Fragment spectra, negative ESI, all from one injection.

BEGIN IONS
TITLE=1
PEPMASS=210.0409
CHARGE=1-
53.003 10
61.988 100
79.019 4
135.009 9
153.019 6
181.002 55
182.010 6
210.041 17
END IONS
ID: Tentative composition C9H8NO5-. It comes off at 40 s. Energy setting: 77.
Assigned peaks: 53.003 C3HO-; 79.019 C5H3O-; 153.019 C7H5O4-; 182.010 C7H4NO5-; 210.041 C9H8NO5- (precursor)

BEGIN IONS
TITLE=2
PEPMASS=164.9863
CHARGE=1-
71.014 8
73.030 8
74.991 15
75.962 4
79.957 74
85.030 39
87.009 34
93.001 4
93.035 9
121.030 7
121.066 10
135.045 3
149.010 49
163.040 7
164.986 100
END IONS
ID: Ion C4H5O5S-, likely [M-H]- of C4H6O5S; structure open. It comes off at 43 s. Energy setting: 77.
Possible structures for C4H6O5S [M-H]- (probability): 2,3-dioxobutane-1-sulfonic acid, CC(=O)C(=O)CS(=O)(=O)O 0.35; other 0.65
Assigned peaks: 71.014 C3H3O2-; 73.030 C3H5O2-; 74.991 C2H3OS-; 85.030 C4H5O2-; 87.009 C3H3O3-; 93.001 C2H5O2S-; 164.986 C4H5O5S- (precursor)

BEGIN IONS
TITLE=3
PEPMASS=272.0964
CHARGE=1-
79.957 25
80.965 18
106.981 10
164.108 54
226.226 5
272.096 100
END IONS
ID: Ion C12H18NO4S-, likely [M-H]- of C12H19NO4S; structure open. It comes off at 43 s. Energy setting: 77.
Assigned peaks: 80.965 HO3S-; 106.981 C2H3O3S-; 164.108 C10H14NO-; 272.096 C12H18NO4S- (precursor)

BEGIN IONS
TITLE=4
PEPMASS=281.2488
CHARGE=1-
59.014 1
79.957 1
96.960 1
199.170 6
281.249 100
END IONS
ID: Ion C18H33O2-, likely [M-H]- of C18H34O2; structure open. It comes off at 44 s. Energy setting: 77.
Assigned peaks: 59.014 C2H3O2-; 199.170 C12H23O2-; 281.249 C18H33O2- (precursor)

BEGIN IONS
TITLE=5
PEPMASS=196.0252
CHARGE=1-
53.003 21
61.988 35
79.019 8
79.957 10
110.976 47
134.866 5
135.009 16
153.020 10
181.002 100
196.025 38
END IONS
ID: The ion is C8H6NO5-. Likely class: Benzene and substituted derivatives. It comes off at 44 s. Energy setting: 77.
Assigned peaks: 53.003 C3HO-; 79.019 C5H3O-; 153.020 C7H5O4-; 196.025 C8H6NO5- (precursor)

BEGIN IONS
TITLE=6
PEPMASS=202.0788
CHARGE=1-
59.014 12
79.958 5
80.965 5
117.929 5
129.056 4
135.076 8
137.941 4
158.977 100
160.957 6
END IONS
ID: Unassigned. It comes off at 53 s. Energy setting: 77.

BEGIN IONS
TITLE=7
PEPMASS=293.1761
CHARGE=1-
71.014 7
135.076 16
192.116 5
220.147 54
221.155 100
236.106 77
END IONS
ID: The ion is C17H25O4-. It comes off at 76 s. Energy setting: 77.
Assigned peaks: 71.014 C3H3O2-; 220.147 C14H20O2-•; 221.155 C14H21O2-; 236.106 C13H16O4-•

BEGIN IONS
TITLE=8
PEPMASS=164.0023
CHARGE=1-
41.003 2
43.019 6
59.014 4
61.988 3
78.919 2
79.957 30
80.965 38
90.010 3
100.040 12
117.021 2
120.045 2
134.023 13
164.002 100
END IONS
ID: Ion C4H6NO4S-, likely [M-H]- of C4H7NO4S; structure open. It comes off at 80 s. Energy setting: 77.
Assigned peaks: 41.003 C2HO-; 43.019 C2H3O-; 59.014 C2H3O2-; 80.965 HO3S-; 100.040 C4H6NO2-; 164.002 C4H6NO4S- (precursor)

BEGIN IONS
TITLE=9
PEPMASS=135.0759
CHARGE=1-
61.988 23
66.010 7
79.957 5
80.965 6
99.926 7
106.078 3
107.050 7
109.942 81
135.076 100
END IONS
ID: Unassigned. It comes off at 113 s. Energy setting: 77.

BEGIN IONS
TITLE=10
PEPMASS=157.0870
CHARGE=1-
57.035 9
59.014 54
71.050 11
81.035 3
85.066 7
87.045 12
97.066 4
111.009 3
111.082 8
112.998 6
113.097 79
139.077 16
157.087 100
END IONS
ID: The ion is C8H13O3-. It comes off at 120 s. Energy setting: 77.
Assigned peaks: 57.035 C3H5O-; 59.014 C2H3O2-; 71.050 C4H7O-; 81.035 C5H5O-; 85.066 C5H9O-; 87.045 C4H7O2-; 97.066 C6H9O-; 111.082 C7H11O-; 113.097 C7H13O-; 139.077 C8H11O2-; 157.087 C8H13O3- (precursor)

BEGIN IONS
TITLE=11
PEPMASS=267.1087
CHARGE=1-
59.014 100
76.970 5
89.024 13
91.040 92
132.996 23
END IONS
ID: Tentative composition C10H19O8-. It comes off at 120 s. Energy setting: 77.
Assigned peaks: 59.014 C2H3O2-; 89.024 C3H5O3-; 91.040 C3H7O3-

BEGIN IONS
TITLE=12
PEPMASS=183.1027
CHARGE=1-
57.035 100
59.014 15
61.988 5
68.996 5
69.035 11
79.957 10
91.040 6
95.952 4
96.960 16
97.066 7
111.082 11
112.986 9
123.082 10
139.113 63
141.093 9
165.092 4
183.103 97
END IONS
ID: The ion is C10H15O3-. It comes off at 121 s. Energy setting: 77.
Assigned peaks: 57.035 C3H5O-; 59.014 C2H3O2-; 69.035 C4H5O-; 91.040 C3H7O3-; 97.066 C6H9O-; 111.082 C7H11O-; 123.082 C8H11O-; 139.113 C9H15O-; 141.093 C8H13O2-; 165.092 C10H13O2-; 183.103 C10H15O3- (precursor)

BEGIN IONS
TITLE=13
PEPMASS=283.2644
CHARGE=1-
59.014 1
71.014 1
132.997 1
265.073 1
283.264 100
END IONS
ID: Ion C18H35O2-, likely [M-H]- of C18H36O2; structure open. It comes off at 125 s. Energy setting: 77.
Assigned peaks: 59.014 C2H3O2-; 71.014 C3H3O2-; 283.264 C18H35O2- (precursor)

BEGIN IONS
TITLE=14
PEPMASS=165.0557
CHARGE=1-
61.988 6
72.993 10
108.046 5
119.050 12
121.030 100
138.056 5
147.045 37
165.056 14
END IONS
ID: The ion is C9H9O3-. It comes off at 153 s. Energy setting: 77.
Assigned peaks: 72.993 C2HO3-; 119.050 C8H7O-; 121.030 C7H5O2-; 147.045 C9H7O2-

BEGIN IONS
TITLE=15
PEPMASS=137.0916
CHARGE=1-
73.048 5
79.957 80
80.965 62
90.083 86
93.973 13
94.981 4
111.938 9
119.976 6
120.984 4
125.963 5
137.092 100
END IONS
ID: Unknown. It comes off at 165 s. Energy setting: 77.

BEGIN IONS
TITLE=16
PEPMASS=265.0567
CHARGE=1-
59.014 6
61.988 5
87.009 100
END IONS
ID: Tentative composition C9H13O9-. It comes off at 167 s. Energy setting: 77.
Possible structures for C9H14O9 [M-H]- (probability): CC(=O)C(=O)OC1(O)OC(CO)C(O)C(O)C1O 0.27; other 0.73
Assigned peaks: 59.014 C2H3O2-; 87.009 C3H3O3-

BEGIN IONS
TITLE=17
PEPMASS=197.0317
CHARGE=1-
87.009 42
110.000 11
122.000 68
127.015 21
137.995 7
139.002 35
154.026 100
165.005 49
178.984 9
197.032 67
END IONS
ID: Tentative composition C6H5N4O4-. It comes off at 179 s. Energy setting: 77.
Assigned peaks: 87.009 C3H3O3-; 110.000 C3N3O2-; 122.000 C4N3O2-; 127.015 C4H3N2O3-; 137.995 C4N3O3-; 139.002 C4HN3O3-•; 154.026 C5H4N3O3-; 197.032 C6H5N4O4- (precursor)

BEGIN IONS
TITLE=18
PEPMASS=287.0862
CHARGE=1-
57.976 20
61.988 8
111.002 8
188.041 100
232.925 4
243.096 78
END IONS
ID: Ion C15H15N2O2S-, likely [M-H]- of C15H16N2O2S; structure open. It comes off at 182 s. Energy setting: 77.
Assigned peaks: 57.976 CNS-; 111.002 C4H3N2S-; 188.041 C10H8N2S-•; 243.096 C14H15N2S-

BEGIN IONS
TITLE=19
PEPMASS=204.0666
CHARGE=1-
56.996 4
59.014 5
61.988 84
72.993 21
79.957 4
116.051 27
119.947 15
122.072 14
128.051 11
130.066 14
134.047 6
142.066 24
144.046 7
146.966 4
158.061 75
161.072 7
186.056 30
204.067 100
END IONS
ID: The ion is C11H10NO3-. Likely class: Indoles and derivatives. It comes off at 187 s. Energy setting: 77.
Assigned peaks: 59.014 C2H3O2-; 72.993 C2HO3-; 116.051 C8H6N-; 128.051 C9H6N-; 130.066 C9H8N-; 142.066 C10H8N-; 144.046 C9H6NO-; 158.061 C10H8NO-; 186.056 C11H8NO2-; 204.067 C11H10NO3- (precursor)

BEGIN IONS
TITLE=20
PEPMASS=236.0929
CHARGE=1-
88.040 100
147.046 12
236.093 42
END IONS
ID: Ion C12H14NO4-, likely [M-H]- of C12H15NO4; structure open. Likely class: Carboxylic acids and derivatives. It comes off at 213 s. Energy setting: 77.
Possible structures for C12H15NO4 [M-H]- (probability): 1-carboxyethylphenylalanine, CC(NC(Cc1ccccc1)C(=O)O)C(=O)O 0.13; 2-[(2-methoxyacetyl)amino]-3-phenylpropanoic acid, COCC(=O)NC(Cc1ccccc1)C(=O)O 0.04; other 0.83
Assigned peaks: 88.040 C3H6NO2-; 147.046 C9H7O2-; 236.093 C12H14NO4- (precursor)

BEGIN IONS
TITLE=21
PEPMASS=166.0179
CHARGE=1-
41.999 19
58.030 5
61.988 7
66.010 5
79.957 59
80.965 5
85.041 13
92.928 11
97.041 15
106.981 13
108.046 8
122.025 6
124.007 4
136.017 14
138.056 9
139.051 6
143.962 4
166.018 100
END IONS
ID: The ion is C4H8NO4S-. Likely class: Organic sulfonic acids and derivatives. It comes off at 218 s. Energy setting: 77.
Assigned peaks: 41.999 CNO-; 58.030 C2H4NO-; 80.965 HO3S-; 106.981 C2H3O3S-; 124.007 C2H6NO3S-; 166.018 C4H8NO4S- (precursor)

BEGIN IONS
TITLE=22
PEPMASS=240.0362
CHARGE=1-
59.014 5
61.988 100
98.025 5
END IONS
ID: Tentative composition C6H10NO9-. It comes off at 221 s. Energy setting: 77.
Assigned peaks: 59.014 C2H3O2-; 98.025 C4H4NO2-

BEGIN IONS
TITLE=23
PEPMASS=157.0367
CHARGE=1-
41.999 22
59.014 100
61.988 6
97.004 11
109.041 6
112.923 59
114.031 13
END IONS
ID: The ion is C4H5N4O3-. It comes off at 227 s. Energy setting: 77.
Assigned peaks: 41.999 CNO-; 59.014 C2H3O2-; 97.004 C3HN2O2-; 114.031 C3H4N3O2-

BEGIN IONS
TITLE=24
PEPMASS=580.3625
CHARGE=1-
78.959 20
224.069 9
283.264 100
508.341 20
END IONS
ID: The ion is C28H55NO9P-. Likely class: Glycerophospholipids. It comes off at 233 s. Energy setting: 77.
Assigned peaks: 78.959 O3P-; 224.069 C7H15NO5P-; 283.264 C18H35O2-; 508.341 C25H51NO7P-

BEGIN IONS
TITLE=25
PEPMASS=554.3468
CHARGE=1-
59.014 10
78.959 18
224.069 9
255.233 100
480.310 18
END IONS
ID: The ion is C26H53NO9P-. Likely class: Glycerophospholipids. It comes off at 236 s. Energy setting: 77.
Assigned peaks: 59.014 C2H3O2-; 78.959 O3P-; 224.069 C7H15NO5P-; 255.233 C16H31O2-; 480.310 C23H47NO7P-

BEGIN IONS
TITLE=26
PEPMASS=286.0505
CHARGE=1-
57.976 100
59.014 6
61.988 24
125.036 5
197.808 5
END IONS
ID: The ion is C10H12N3O5S-. It comes off at 240 s. Energy setting: 77.
Assigned peaks: 57.976 CNS-; 59.014 C2H3O2-; 125.036 C5H5N2O2-

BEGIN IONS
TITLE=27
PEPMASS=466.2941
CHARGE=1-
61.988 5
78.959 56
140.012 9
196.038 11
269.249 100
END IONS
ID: Fragments are those of a lysophosphatidylethanolamine. Mass fits LPE 17:0, C22H46NO7P, as [M-H]-. Branching and the place of the chain on the backbone are not determined. It comes off at 241 s. Energy setting: 77.
Assigned peaks: 78.959 O3P-; 140.012 C2H7NO4P-; 196.038 C5H11NO5P-; 269.249 C17H33O2-

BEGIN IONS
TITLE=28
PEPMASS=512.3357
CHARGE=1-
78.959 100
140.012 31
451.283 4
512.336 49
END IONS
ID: Level 4: C24H51NO8P-. It comes off at 267 s. Energy setting: 77.
Assigned peaks: 78.959 O3P-; 140.012 C2H7NO4P-; 451.283 C22H44O7P-; 512.336 C24H51NO8P- (precursor)

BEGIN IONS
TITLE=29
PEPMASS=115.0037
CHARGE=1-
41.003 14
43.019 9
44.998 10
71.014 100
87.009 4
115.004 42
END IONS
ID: Unassigned. It comes off at 278 s. Energy setting: 77.

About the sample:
Source: Mus musculus
MS platform: Thermo orbitrap exploris 240
This injection: time: 6 h; material: differentiated brown adipocytes; treatment: 13C-labelled BCAA (Leu, Ile, Val) tracer; genotype: MBC knockout; Cell; chromatography: HILIC; ACQUITY UPLC BEH Amide (100 × 2.1mm, 1.7um)
Dataset: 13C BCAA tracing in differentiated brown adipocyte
